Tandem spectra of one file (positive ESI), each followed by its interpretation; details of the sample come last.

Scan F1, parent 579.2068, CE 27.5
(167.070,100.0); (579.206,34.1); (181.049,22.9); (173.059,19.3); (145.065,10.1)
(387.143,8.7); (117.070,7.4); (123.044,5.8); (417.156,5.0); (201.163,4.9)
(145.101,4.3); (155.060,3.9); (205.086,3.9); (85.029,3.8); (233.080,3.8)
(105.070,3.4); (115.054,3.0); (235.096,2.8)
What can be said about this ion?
Composition C28H35O13+; not identified further.
Annotated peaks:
- 117.070 C9H9+
- 123.044 C7H7O2+
- 145.065 C10H9O+
- 145.101 C11H13+
- 167.070 C9H11O3+
- 173.059 C11H9O2+
- 181.049 C9H9O4+
- 201.163 C15H21+
- 387.143 C21H23O7+
- 417.156 C22H25O8+
- 579.206 C28H35O13+ precursor

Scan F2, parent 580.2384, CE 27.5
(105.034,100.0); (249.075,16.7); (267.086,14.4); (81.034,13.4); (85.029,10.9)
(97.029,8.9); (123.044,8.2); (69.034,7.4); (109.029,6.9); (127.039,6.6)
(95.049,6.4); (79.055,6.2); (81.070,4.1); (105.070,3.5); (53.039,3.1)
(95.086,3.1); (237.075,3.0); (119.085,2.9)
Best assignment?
C28H38NO12+; most likely C28H34O12 as [M+NH4]+. No structure assigned.
Annotated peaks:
- 69.034 C4H5O+
- 79.055 C6H7+
- 81.034 C5H5O+
- 81.070 C6H9+
- 85.029 C4H5O2+
- 95.049 C6H7O+
- 97.029 C5H5O2+
- 105.034 C7H5O+
- 109.029 C6H5O2+
- 123.044 C7H7O2+
- 127.039 C6H7O3+
- 249.075 C13H13O5+
- 267.086 C13H15O6+

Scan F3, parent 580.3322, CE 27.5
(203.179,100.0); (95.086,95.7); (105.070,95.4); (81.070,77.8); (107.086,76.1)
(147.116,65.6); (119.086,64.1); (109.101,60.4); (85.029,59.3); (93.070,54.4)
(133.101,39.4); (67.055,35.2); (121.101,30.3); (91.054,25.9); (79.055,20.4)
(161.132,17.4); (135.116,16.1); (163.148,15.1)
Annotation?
C27H50NO12+; most likely C27H46O12 as [M+NH4]+. No structure assigned. Class: Prenol lipids.
Annotated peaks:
- 67.055 C5H7+
- 79.055 C6H7+
- 81.070 C6H9+
- 85.029 C4H5O2+
- 91.054 C7H7+
- 93.070 C7H9+
- 95.086 C7H11+
- 105.070 C8H9+
- 107.086 C8H11+
- 109.101 C8H13+
- 119.086 C9H11+
- 121.101 C9H13+
- 133.101 C10H13+
- 135.116 C10H15+
- 147.116 C11H15+
- 161.132 C12H17+
- 163.148 C12H19+
- 203.179 C15H23+

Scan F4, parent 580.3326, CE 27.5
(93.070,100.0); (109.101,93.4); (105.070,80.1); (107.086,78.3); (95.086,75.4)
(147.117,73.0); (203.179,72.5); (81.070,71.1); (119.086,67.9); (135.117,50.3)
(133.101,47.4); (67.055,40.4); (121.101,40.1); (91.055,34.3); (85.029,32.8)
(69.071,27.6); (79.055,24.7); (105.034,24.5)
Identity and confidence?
C27H50NO12+; most likely C27H46O12 as [M+NH4]+. No structure assigned. Class: Prenol lipids.
Annotated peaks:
- 67.055 C5H7+
- 69.071 C5H9+
- 79.055 C6H7+
- 81.070 C6H9+
- 85.029 C4H5O2+
- 91.055 C7H7+
- 93.070 C7H9+
- 95.086 C7H11+
- 105.034 C7H5O+
- 105.070 C8H9+
- 107.086 C8H11+
- 109.101 C8H13+
- 119.086 C9H11+
- 121.101 C9H13+
- 133.101 C10H13+
- 135.117 C10H15+
- 147.117 C11H15+
- 203.179 C15H23+

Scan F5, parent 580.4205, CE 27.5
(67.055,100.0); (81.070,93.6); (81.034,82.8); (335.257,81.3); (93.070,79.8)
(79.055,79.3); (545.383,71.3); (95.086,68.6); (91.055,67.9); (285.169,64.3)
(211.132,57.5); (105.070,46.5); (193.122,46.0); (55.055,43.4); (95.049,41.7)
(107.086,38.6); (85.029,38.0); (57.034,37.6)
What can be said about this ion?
C33H58NO7+; most likely C33H54O7 as [M+NH4]+. No structure assigned.
Annotated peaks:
- 55.055 C4H7+
- 57.034 C3H5O+
- 67.055 C5H7+
- 79.055 C6H7+
- 81.034 C5H5O+
- 81.070 C6H9+
- 85.029 C4H5O2+
- 91.055 C7H7+
- 93.070 C7H9+
- 95.049 C6H7O+
- 95.086 C7H11+
- 105.070 C8H9+
- 107.086 C8H11+
- 193.122 C12H17O2+
- 211.132 C12H19O3+
- 545.383 C33H53O6+

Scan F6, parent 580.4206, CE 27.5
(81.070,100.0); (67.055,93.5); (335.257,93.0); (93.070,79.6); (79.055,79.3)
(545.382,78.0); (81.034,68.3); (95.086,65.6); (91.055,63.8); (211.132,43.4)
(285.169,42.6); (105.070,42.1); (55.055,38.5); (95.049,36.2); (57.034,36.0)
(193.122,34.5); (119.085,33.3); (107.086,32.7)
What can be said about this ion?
C33H58NO7+; most likely C33H54O7 as [M+NH4]+. No structure assigned.
Annotated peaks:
- 55.055 C4H7+
- 57.034 C3H5O+
- 67.055 C5H7+
- 79.055 C6H7+
- 81.034 C5H5O+
- 81.070 C6H9+
- 91.055 C7H7+
- 93.070 C7H9+
- 95.049 C6H7O+
- 95.086 C7H11+
- 105.070 C8H9+
- 107.086 C8H11+
- 119.085 C9H11+
- 193.122 C12H17O2+
- 211.132 C12H19O3+
- 285.169 C15H25O5+
- 335.257 C21H35O3+
- 545.382 C33H53O6+

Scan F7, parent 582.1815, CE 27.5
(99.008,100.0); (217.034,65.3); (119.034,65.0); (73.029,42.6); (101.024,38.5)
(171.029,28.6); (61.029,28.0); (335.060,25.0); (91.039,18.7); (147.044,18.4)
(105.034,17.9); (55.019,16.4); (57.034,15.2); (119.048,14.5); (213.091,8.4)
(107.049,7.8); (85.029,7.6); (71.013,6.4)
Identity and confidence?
Composition C26H32NO14+; not identified further.
Annotated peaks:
- 55.019 C3H3O+
- 57.034 C3H5O+
- 61.029 C2H5O2+
- 71.013 C3H3O2+
- 73.029 C3H5O2+
- 85.029 C4H5O2+
- 91.039 C3H7O3+
- 99.008 C4H3O3+
- 101.024 C4H5O3+
- 105.034 C7H5O+
- 107.049 C7H7O+
- 119.034 C4H7O4+
- 119.048 C8H7O+
- 147.044 C9H7O2+
- 171.029 C7H7O5+
- 213.091 C14H13O2+
- 217.034 C8H9O7+
- 335.060 C12H15O11+

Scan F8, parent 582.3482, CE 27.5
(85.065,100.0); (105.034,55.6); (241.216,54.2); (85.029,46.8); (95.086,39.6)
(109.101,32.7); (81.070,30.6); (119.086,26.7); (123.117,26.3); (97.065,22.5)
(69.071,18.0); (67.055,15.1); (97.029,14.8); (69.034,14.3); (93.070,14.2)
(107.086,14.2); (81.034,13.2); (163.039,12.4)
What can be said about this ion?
C27H52NO12+; most likely C27H48O12 as [M+NH4]+. No structure assigned.
Annotated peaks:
- 67.055 C5H7+
- 69.034 C4H5O+
- 69.071 C5H9+
- 81.034 C5H5O+
- 81.070 C6H9+
- 85.029 C4H5O2+
- 85.065 C5H9O+
- 93.070 C7H9+
- 95.086 C7H11+
- 97.029 C5H5O2+
- 97.065 C6H9O+
- 105.034 C7H5O+
- 107.086 C8H11+
- 109.101 C8H13+
- 119.086 C9H11+
- 123.117 C9H15+
- 163.039 C9H7O3+
- 241.216 C15H29O2+

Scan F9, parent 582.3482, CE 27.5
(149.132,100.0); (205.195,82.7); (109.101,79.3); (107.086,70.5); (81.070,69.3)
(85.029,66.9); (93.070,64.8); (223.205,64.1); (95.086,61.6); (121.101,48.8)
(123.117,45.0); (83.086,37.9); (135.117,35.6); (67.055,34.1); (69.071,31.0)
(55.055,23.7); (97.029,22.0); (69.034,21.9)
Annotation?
C27H52NO12+; most likely C27H48O12 as [M+NH4]+. No structure assigned.
Annotated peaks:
- 55.055 C4H7+
- 67.055 C5H7+
- 69.034 C4H5O+
- 69.071 C5H9+
- 81.070 C6H9+
- 83.086 C6H11+
- 85.029 C4H5O2+
- 93.070 C7H9+
- 95.086 C7H11+
- 97.029 C5H5O2+
- 107.086 C8H11+
- 109.101 C8H13+
- 121.101 C9H13+
- 123.117 C9H15+
- 135.117 C10H15+
- 149.132 C11H17+
- 205.195 C15H25+
- 223.205 C15H27O+

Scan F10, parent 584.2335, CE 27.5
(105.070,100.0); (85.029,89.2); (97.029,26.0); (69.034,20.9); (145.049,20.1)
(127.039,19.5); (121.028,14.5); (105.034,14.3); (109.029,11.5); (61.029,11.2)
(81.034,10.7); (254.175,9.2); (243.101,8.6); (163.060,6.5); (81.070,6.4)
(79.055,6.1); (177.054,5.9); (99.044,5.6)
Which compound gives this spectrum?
C27H38NO13+; most likely C27H34O13 as [M+NH4]+. No structure assigned.
Annotated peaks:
- 61.029 C2H5O2+
- 69.034 C4H5O+
- 79.055 C6H7+
- 81.034 C5H5O+
- 81.070 C6H9+
- 85.029 C4H5O2+
- 97.029 C5H5O2+
- 99.044 C5H7O2+
- 105.034 C7H5O+
- 105.070 C8H9+
- 109.029 C6H5O2+
- 121.028 C7H5O2+
- 127.039 C6H7O3+
- 145.049 C6H9O4+
- 163.060 C6H11O5+
- 177.054 C10H9O3+
- 254.175 C14H24NO3+

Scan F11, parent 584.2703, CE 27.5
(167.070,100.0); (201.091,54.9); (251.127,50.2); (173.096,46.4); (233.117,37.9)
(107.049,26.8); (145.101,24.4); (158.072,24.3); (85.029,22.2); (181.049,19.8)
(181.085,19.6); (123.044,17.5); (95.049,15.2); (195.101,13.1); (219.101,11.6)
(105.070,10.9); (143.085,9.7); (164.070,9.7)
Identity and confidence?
C28H42NO12+; most likely C28H38O12 as [M+NH4]+. No structure assigned. Class: Lignan glycosides.
Chance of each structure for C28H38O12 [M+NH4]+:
- 0.18 COc1cc(C2OC(c3cc(OC)c(OC4OC(CO)C(O)C(O)C4O)c(OC)c3)C(C)C2C)cc(OC)c1O (in silico)
- 0.82 none of these
Annotated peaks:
- 85.029 C4H5O2+
- 95.049 C6H7O+
- 105.070 C8H9+
- 107.049 C7H7O+
- 123.044 C7H7O2+
- 143.085 C11H11+
- 145.101 C11H13+
- 158.072 C11H10O+•
- 164.070 C9H10NO2+
- 167.070 C9H11O3+
- 173.096 C12H13O+
- 181.049 C9H9O4+
- 181.085 C10H13O3+
- 195.101 C11H15O3+
- 201.091 C13H13O2+
- 219.101 C13H15O3+
- 233.117 C14H17O3+
- 251.127 C14H19O4+

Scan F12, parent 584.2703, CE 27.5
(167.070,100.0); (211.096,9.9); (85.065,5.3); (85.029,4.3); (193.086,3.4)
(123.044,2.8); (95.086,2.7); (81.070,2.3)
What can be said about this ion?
C28H42NO12+; most likely C28H38O12 as [M+NH4]+. No structure assigned.
Annotated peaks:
- 85.029 C4H5O2+
- 85.065 C5H9O+
- 167.070 C9H11O3+
- 211.096 C11H15O4+

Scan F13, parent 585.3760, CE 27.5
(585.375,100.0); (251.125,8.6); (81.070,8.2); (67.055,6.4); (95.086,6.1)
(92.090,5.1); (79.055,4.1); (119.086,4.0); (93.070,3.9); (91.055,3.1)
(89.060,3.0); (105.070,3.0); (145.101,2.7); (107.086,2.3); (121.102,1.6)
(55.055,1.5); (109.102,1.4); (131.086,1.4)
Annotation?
C33H54NaO7+; most likely C33H54O7 as [M+Na]+. No structure assigned.
Annotated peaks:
- 55.055 C4H7+
- 67.055 C5H7+
- 79.055 C6H7+
- 81.070 C6H9+
- 91.055 C7H7+
- 93.070 C7H9+
- 95.086 C7H11+
- 105.070 C8H9+
- 107.086 C8H11+
- 109.102 C8H13+
- 119.086 C9H11+
- 121.102 C9H13+
- 131.086 C10H11+
- 145.101 C11H13+
- 251.125 C12H20NaO4+
- 585.375 C33H54NaO7+ precursor

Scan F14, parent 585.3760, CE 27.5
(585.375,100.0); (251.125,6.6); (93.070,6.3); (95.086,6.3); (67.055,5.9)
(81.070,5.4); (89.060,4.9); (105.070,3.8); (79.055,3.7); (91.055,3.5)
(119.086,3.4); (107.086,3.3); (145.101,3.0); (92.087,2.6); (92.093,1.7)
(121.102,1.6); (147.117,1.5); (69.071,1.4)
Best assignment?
C33H54NaO7+; most likely C33H54O7 as [M+Na]+. No structure assigned.
Annotated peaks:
- 67.055 C5H7+
- 69.071 C5H9+
- 79.055 C6H7+
- 81.070 C6H9+
- 91.055 C7H7+
- 93.070 C7H9+
- 95.086 C7H11+
- 105.070 C8H9+
- 107.086 C8H11+
- 119.086 C9H11+
- 121.102 C9H13+
- 145.101 C11H13+
- 147.117 C11H15+
- 251.125 C12H20NaO4+
- 585.375 C33H54NaO7+ precursor

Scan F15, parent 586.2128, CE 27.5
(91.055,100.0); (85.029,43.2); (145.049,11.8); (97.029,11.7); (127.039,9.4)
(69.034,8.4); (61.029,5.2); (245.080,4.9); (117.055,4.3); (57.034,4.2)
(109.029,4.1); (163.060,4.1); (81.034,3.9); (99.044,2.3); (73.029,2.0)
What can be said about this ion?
C26H36NO14+; most likely C26H32O14 as [M+NH4]+. No structure assigned.
Annotated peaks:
- 57.034 C3H5O+
- 61.029 C2H5O2+
- 69.034 C4H5O+
- 85.029 C4H5O2+
- 91.055 C7H7+
- 97.029 C5H5O2+
- 109.029 C6H5O2+
- 117.055 C5H9O3+
- 127.039 C6H7O3+
- 145.049 C6H9O4+
- 163.060 C6H11O5+
- 245.080 C14H13O4+

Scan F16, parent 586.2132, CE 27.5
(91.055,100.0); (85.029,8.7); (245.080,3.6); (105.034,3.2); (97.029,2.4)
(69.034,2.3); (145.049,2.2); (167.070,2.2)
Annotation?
C26H36NO14+; most likely C26H32O14 as [M+NH4]+. No structure assigned.
Annotated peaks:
- 85.029 C4H5O2+
- 91.055 C7H7+

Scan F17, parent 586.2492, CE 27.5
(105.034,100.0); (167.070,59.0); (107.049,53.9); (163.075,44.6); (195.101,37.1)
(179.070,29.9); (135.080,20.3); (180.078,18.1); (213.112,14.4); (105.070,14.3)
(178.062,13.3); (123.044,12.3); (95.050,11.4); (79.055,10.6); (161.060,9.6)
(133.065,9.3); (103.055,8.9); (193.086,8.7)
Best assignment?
C27H40NO13+; most likely C27H36O13 as [M+NH4]+. No structure assigned.
Annotated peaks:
- 79.055 C6H7+
- 95.050 C6H7O+
- 103.055 C8H7+
- 105.034 C7H5O+
- 105.070 C8H9+
- 107.049 C7H7O+
- 123.044 C7H7O2+
- 133.065 C9H9O+
- 135.080 C9H11O+
- 161.060 C10H9O2+
- 163.075 C10H11O2+
- 167.070 C9H11O3+
- 178.062 C10H10O3+•
- 179.070 C10H11O3+
- 180.078 C10H12O3+•
- 193.086 C11H13O3+
- 195.101 C11H15O3+
- 213.112 C11H17O4+

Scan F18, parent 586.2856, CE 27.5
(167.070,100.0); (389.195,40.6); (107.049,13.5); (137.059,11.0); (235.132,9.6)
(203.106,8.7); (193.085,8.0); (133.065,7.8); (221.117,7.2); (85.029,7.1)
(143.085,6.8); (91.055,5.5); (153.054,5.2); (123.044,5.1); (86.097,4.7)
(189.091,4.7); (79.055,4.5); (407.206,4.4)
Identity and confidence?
C28H44NO12+; most likely C28H40O12 as [M+NH4]+. No structure assigned.
Annotated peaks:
- 79.055 C6H7+
- 85.029 C4H5O2+
- 91.055 C7H7+
- 107.049 C7H7O+
- 123.044 C7H7O2+
- 133.065 C9H9O+
- 137.059 C8H9O2+
- 143.085 C11H11+
- 153.054 C8H9O3+
- 167.070 C9H11O3+
- 189.091 C12H13O2+
- 193.085 C11H13O3+
- 203.106 C13H15O2+
- 221.117 C13H17O3+
- 235.132 C14H19O3+
- 389.195 C22H29O6+
- 407.206 C22H31O7+

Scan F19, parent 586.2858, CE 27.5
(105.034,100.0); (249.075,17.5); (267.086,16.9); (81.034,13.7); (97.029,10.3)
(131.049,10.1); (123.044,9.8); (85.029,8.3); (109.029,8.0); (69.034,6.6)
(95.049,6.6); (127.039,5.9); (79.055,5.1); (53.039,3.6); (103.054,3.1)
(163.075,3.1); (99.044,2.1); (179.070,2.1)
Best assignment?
C28H44NO12+; most likely C28H40O12 as [M+NH4]+. No structure assigned.
Annotated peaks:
- 69.034 C4H5O+
- 79.055 C6H7+
- 81.034 C5H5O+
- 85.029 C4H5O2+
- 95.049 C6H7O+
- 97.029 C5H5O2+
- 105.034 C7H5O+
- 109.029 C6H5O2+
- 123.044 C7H7O2+
- 127.039 C6H7O3+
- 131.049 C9H7O+
- 249.075 C13H13O5+
- 267.086 C13H15O6+

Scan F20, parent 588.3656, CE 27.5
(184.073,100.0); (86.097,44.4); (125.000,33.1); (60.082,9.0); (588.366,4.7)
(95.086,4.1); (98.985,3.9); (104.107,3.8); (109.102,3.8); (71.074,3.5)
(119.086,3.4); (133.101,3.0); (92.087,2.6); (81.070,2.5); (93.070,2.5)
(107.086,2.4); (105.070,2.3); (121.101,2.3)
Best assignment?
[M+H]+ of PC 22:3, C30H54NO8P.
Annotated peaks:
- 60.082 C3H10N+
- 86.097 C5H12N+
- 95.086 C7H11+
- 125.000 C2H6O4P+
- 184.073 C5H15NO4P+
- 588.366 C30H55NO8P+ precursor

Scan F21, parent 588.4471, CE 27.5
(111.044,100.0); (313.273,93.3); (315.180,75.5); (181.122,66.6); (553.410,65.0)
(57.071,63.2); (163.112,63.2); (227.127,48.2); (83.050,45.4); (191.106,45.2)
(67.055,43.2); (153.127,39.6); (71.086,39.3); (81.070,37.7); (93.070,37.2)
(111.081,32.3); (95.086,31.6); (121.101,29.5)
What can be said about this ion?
C32H62NO8+; most likely C32H58O8 as [M+NH4]+. No structure assigned.
Annotated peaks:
- 57.071 C4H9+
- 67.055 C5H7+
- 71.086 C5H11+
- 81.070 C6H9+
- 83.050 C5H7O+
- 93.070 C7H9+
- 95.086 C7H11+
- 111.044 C6H7O2+
- 111.081 C7H11O+
- 121.101 C9H13+
- 153.127 C10H17O+
- 163.112 C11H15O+
- 181.122 C11H17O2+
- 191.106 C12H15O2+
- 227.127 C12H19O4+
- 313.273 C19H37O3+
- 315.180 C16H27O6+
- 553.410 C32H57O7+

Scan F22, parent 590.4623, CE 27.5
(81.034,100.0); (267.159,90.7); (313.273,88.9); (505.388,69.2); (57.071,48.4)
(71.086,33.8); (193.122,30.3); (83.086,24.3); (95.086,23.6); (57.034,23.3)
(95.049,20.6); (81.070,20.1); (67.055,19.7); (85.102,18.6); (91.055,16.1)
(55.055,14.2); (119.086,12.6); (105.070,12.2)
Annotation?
C32H64NO8+; most likely C32H60O8 as [M+NH4]+. No structure assigned.
Annotated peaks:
- 55.055 C4H7+
- 57.034 C3H5O+
- 57.071 C4H9+
- 67.055 C5H7+
- 71.086 C5H11+
- 81.034 C5H5O+
- 81.070 C6H9+
- 83.086 C6H11+
- 85.102 C6H13+
- 91.055 C7H7+
- 95.049 C6H7O+
- 95.086 C7H11+
- 105.070 C8H9+
- 119.086 C9H11+
- 193.122 C12H17O2+
- 267.159 C15H23O4+
- 313.273 C19H37O3+
- 505.388 C31H53O5+

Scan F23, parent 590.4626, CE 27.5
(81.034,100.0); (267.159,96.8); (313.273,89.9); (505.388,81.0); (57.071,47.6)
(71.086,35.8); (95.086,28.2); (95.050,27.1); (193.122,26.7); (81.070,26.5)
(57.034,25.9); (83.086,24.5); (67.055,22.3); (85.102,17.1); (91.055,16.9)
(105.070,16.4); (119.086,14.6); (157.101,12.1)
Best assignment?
C32H64NO8+; most likely C32H60O8 as [M+NH4]+. No structure assigned.
Annotated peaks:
- 57.034 C3H5O+
- 57.071 C4H9+
- 67.055 C5H7+
- 71.086 C5H11+
- 81.034 C5H5O+
- 81.070 C6H9+
- 83.086 C6H11+
- 85.102 C6H13+
- 91.055 C7H7+
- 95.050 C6H7O+
- 95.086 C7H11+
- 105.070 C8H9+
- 119.086 C9H11+
- 157.101 C12H13+
- 193.122 C12H17O2+
- 267.159 C15H23O4+
- 313.273 C19H37O3+
- 505.388 C31H53O5+

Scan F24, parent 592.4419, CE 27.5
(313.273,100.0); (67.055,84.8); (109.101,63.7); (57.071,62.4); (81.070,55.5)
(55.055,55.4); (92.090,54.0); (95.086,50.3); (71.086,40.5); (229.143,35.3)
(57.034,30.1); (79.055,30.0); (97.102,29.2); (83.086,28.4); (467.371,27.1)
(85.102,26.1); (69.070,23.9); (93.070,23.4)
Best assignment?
C31H62NO9+; most likely C31H58O9 as [M+NH4]+. No structure assigned.
Annotated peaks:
- 55.055 C4H7+
- 57.034 C3H5O+
- 57.071 C4H9+
- 67.055 C5H7+
- 69.070 C5H9+
- 71.086 C5H11+
- 79.055 C6H7+
- 81.070 C6H9+
- 83.086 C6H11+
- 85.102 C6H13+
- 93.070 C7H9+
- 95.086 C7H11+
- 97.102 C7H13+
- 109.101 C8H13+
- 229.143 C12H21O4+
- 313.273 C19H37O3+

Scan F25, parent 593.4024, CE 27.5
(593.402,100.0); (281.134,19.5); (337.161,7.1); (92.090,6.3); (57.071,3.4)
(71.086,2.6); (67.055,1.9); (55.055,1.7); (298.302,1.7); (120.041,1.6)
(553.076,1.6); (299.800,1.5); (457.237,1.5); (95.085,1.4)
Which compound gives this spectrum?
No annotation.

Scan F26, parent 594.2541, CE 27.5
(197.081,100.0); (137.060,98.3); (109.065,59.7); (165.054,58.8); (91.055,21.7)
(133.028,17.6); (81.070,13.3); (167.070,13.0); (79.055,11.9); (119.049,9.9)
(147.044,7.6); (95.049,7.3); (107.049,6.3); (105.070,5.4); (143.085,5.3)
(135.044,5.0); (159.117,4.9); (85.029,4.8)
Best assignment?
C29H40NO12+; most likely C29H36O12 as [M+NH4]+. No structure assigned.
Annotated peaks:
- 79.055 C6H7+
- 81.070 C6H9+
- 85.029 C4H5O2+
- 91.055 C7H7+
- 95.049 C6H7O+
- 105.070 C8H9+
- 107.049 C7H7O+
- 109.065 C7H9O+
- 119.049 C8H7O+
- 133.028 C8H5O2+
- 135.044 C8H7O2+
- 137.060 C8H9O2+
- 143.085 C11H11+
- 147.044 C9H7O2+
- 159.117 C12H15+
- 165.054 C9H9O3+
- 167.070 C9H11O3+
- 197.081 C10H13O4+

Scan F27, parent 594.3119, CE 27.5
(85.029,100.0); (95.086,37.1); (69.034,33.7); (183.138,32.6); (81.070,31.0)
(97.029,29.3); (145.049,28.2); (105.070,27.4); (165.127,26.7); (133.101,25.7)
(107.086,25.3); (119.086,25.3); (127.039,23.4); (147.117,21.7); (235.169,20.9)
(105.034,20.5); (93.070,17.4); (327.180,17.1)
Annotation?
C27H48NO13+; most likely C27H44O13 as [M+NH4]+. No structure assigned.
Annotated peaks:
- 69.034 C4H5O+
- 81.070 C6H9+
- 85.029 C4H5O2+
- 93.070 C7H9+
- 95.086 C7H11+
- 97.029 C5H5O2+
- 105.034 C7H5O+
- 105.070 C8H9+
- 107.086 C8H11+
- 119.086 C9H11+
- 127.039 C6H7O3+
- 133.101 C10H13+
- 145.049 C6H9O4+
- 147.117 C11H15+
- 165.127 C11H17O+
- 183.138 C11H19O2+
- 235.169 C15H23O2+
- 327.180 C17H27O6+

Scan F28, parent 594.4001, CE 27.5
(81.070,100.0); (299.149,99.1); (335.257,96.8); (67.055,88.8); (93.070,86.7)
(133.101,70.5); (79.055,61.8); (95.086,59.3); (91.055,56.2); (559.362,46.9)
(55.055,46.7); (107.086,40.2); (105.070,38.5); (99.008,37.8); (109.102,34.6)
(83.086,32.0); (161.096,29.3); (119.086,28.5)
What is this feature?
C33H56NO8+; most likely C33H52O8 as [M+NH4]+. No structure assigned.
Annotated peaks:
- 55.055 C4H7+
- 67.055 C5H7+
- 79.055 C6H7+
- 81.070 C6H9+
- 83.086 C6H11+
- 91.055 C7H7+
- 93.070 C7H9+
- 95.086 C7H11+
- 99.008 C4H3O3+
- 105.070 C8H9+
- 107.086 C8H11+
- 109.102 C8H13+
- 119.086 C9H11+
- 133.101 C10H13+
- 161.096 C11H13O+
- 299.149 C15H23O6+
- 335.257 C21H35O3+
- 559.362 C33H51O7+

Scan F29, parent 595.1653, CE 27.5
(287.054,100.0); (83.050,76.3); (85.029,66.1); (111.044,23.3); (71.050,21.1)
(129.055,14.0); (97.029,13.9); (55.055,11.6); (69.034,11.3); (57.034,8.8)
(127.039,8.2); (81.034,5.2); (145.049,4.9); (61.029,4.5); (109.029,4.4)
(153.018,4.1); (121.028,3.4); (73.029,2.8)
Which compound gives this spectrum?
Composition C27H31O15+; not identified further. Class: Flavonoids.
Annotated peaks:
- 55.055 C4H7+
- 57.034 C3H5O+
- 61.029 C2H5O2+
- 69.034 C4H5O+
- 71.050 C4H7O+
- 81.034 C5H5O+
- 83.050 C5H7O+
- 85.029 C4H5O2+
- 97.029 C5H5O2+
- 109.029 C6H5O2+
- 111.044 C6H7O2+
- 127.039 C6H7O3+
- 129.055 C6H9O3+
- 145.049 C6H9O4+
- 153.018 C7H5O4+
- 287.054 C15H11O6+

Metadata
Organism listed for the study: Prunus persica
Mass spectrometer: Q Exactive
Title: Reference metabolome of Prunus persica, several tissues, redundant spectra removed
